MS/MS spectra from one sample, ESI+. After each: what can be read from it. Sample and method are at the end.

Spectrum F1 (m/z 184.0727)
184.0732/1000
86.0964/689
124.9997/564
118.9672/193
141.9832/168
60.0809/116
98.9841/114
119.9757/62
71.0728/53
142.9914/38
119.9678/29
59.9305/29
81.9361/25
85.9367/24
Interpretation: Fragments: 124.9997 C2H6O4P+, 98.9841 H4O4P+, 86.0964 C5H12N+, 60.0809 C3H10N+. Composition C5H15NO4P+; not identified further. RT 409 s.

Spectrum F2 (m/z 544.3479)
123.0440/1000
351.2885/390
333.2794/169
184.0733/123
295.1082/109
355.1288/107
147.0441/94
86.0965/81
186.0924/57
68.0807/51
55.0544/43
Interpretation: Peaks explained: 351.2885 C22H39O3+, 333.2794 C22H37O2+, 147.0441 C9H7O2+, 123.0440 C7H7O2+. C28H50NO9+; most likely C28H46O9 as [M+NH4]+. No structure assigned. RT 413 s.

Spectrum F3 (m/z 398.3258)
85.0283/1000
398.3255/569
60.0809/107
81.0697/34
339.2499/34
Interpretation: Main product ions: 85.0283 C4H5O2+, 60.0809 C3H10N+. Composition C23H44NO4+; not identified further. RT 413 s.

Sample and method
Source: Mus musculus
MS platform: Q Exactive
Preparation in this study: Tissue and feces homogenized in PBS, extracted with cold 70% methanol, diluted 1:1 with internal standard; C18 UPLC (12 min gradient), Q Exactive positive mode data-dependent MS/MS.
Run details: material: cecum; extract: 70% methanol
Dataset: BAAT knockout mouse metabolome
Tags: Mouse, bile acid, BAAT
Repository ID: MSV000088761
